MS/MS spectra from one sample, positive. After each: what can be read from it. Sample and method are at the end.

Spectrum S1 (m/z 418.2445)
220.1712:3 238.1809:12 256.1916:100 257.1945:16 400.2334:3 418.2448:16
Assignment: C20H36NO8+; most likely C20H35NO8 as [M+H]+. No structure assigned. RT = 97 s.
Fragment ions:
- 238.1809 C14H24NO2+
- 256.1916 C14H26NO3+
- 418.2448 C20H36NO8+ precursor

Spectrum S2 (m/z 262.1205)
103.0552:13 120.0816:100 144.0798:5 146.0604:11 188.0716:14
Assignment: C13H16N3O3+; most likely C13H15N3O3 as [M+H]+. No structure assigned. Class: Carboxylic acids and derivatives. RT = 97 s.
Possible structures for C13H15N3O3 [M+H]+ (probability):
- Glycyl-tryptophan, NCC(=O)NC(Cc1c[nH]c2ccccc12)C(=O)O, p=0.36
- something else, p=0.64
Fragment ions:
- 103.0552 C8H7+
- 120.0816 C8H10N+
- 146.0604 C9H8NO+
- 188.0716 C11H10NO2+

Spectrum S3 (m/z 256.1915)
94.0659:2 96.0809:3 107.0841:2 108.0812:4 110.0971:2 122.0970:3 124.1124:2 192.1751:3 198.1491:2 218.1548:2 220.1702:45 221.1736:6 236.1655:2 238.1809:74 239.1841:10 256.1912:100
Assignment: C14H26NO3+; most likely C14H25NO3 as [M+H]+. No structure assigned. RT = 158 s.
Fragment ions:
- 96.0809 C6H10N+
- 108.0812 C7H10N+
- 220.1702 C14H22NO+
- 238.1809 C14H24NO2+
- 256.1912 C14H26NO3+ precursor

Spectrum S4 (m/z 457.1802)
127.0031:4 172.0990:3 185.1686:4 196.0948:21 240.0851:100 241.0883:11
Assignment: No confident match or formula. RT = 162 s

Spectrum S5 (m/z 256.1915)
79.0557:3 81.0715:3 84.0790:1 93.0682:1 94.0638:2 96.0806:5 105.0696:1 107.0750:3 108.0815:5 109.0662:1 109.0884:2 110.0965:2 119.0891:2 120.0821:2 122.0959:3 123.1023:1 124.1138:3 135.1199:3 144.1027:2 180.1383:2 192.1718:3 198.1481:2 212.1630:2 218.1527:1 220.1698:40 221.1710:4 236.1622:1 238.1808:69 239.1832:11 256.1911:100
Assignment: C14H26NO3+; most likely C14H25NO3 as [M+H]+. No structure assigned. RT = 190 s.
Fragment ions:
- 96.0806 C6H10N+
- 108.0815 C7H10N+
- 220.1698 C14H22NO+
- 238.1808 C14H24NO2+
- 256.1911 C14H26NO3+ precursor

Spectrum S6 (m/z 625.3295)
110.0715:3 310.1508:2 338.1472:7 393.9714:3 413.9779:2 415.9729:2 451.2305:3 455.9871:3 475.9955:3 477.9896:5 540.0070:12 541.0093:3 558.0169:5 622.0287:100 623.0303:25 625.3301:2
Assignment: Unassigned. RT = 195 s

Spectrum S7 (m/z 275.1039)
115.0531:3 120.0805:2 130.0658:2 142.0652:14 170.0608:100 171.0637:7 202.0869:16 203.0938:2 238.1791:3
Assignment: C14H15N2O4+; most likely C14H14N2O4 as [M+H]+. No structure assigned. Class: Harmala alkaloids. RT = 197 s.
Possible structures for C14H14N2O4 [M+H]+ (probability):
- COC(=O)C1NC(C(=O)O)Cc2c1[nH]c1ccccc21 (in silico), p=0.19
- something else, p=0.81
Fragment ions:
- 142.0652 C10H8N+
- 170.0608 C11H8NO+
- 202.0869 C12H12NO2+

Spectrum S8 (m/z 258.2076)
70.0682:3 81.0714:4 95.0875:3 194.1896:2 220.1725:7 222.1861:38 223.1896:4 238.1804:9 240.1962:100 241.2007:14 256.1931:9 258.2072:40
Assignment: C14H28NO3+; most likely C14H27NO3 as [M+H]+. No structure assigned. RT = 205 s.
Possible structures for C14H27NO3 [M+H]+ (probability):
- CC1NC(CCCCCCCC(=O)O)CCC1O, p=0.21
- something else, p=0.79
Fragment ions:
- 222.1861 C14H24NO+
- 240.1962 C14H26NO2+
- 258.2072 C14H28NO3+ precursor

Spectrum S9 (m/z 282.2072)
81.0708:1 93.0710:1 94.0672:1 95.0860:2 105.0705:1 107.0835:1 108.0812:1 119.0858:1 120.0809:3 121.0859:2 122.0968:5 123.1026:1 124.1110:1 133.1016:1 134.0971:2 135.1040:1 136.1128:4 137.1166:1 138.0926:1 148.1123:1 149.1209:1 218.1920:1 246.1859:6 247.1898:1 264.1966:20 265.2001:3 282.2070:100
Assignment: C16H28NO3+; most likely C16H27NO3 as [M+H]+. No structure assigned. RT = 208 s.
Fragment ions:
- 95.0860 C7H11+
- 105.0705 C8H9+
- 108.0812 C7H10N+
- 120.0809 C8H10N+
- 121.0859 C5H13O3+
- 122.0968 C8H12N+
- 134.0971 C9H12N+
- 136.1128 C9H14N+
- 148.1123 C10H14N+
- 218.1920 C15H24N+
- 246.1859 C16H24NO+
- 264.1966 C16H26NO2+
- 282.2070 C16H28NO3+ precursor

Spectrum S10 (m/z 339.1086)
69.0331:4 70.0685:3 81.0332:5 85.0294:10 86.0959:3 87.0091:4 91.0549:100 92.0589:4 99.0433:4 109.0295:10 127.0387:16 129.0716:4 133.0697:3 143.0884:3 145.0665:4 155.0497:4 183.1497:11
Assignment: Ion formula C16H19O8+; adduct and structure open. RT = 214 s.
Possible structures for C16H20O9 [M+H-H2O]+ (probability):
- O=C(O)CC(=O)OCC1OC(OCc2ccccc2)C(O)C(O)C1O, p=0.30
- something else, p=0.70
Fragment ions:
- 81.0332 C5H5O+
- 85.0294 C4H5O2+
- 91.0549 C7H7+
- 109.0295 C6H5O2+
- 127.0387 C6H7O3+

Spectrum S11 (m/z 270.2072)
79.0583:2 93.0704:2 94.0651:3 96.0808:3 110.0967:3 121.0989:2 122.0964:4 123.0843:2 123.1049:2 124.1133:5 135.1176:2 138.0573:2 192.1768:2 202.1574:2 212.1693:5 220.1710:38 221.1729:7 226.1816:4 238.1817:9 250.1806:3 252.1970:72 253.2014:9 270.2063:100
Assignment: C15H28NO3+; most likely C15H27NO3 as [M+H]+. No structure assigned. RT = 220 s.
Fragment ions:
- 94.0651 C6H8N+
- 96.0808 C6H10N+
- 122.0964 C8H12N+
- 124.1133 C8H14N+
- 220.1710 C14H22NO+
- 226.1816 C13H24NO2+
- 238.1817 C14H24NO2+
- 252.1970 C15H26NO2+
- 270.2063 C15H28NO3+ precursor

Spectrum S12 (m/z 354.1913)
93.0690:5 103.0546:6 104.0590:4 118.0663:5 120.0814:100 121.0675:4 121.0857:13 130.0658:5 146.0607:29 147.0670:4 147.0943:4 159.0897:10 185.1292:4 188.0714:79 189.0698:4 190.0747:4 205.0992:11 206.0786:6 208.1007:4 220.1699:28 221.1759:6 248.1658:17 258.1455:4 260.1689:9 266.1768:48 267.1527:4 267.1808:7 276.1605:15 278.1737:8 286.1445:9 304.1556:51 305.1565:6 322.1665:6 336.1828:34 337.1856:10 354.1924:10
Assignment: Ion formula probably C18H28NO6+. RT = 228 s.
Possible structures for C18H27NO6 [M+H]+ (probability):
- Bisline, CCC1(O)CC(C)C(C)(O)C(=O)OCC2=CCN3CCC(OC1=O)C23, p=0.16
- Axillaridine, CCC1(O)C(=O)OCC2=CCN3CCC(OC(=O)C(C(C)C)C1O)C23, p=0.09
- something else, p=0.75
Fragment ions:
- 103.0546 C8H7+
- 118.0663 C8H8N+
- 120.0814 C8H10N+
- 130.0658 C9H8N+
- 146.0607 C9H8NO+
- 188.0714 C11H10NO2+
- 189.0698 C15H9+
- 220.1699 C14H22NO+
- 248.1658 C15H22NO2+
- 266.1768 C15H24NO3+
- 276.1605 C16H22NO3+
- 286.1445 C17H20NO3+
- 304.1556 C17H22NO4+
- 322.1665 C17H24NO5+
- 336.1828 C18H26NO5+
- 354.1924 C18H28NO6+ precursor

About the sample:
Source given for the study: food metagenome
Instrument: maXis
Study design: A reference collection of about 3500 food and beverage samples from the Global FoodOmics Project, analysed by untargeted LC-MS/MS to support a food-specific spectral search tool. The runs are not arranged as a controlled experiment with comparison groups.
Extract: ethanol
Method: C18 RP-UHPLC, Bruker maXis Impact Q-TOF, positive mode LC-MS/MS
Material: food and beverage
Project: Global Foodomics dataset 3500
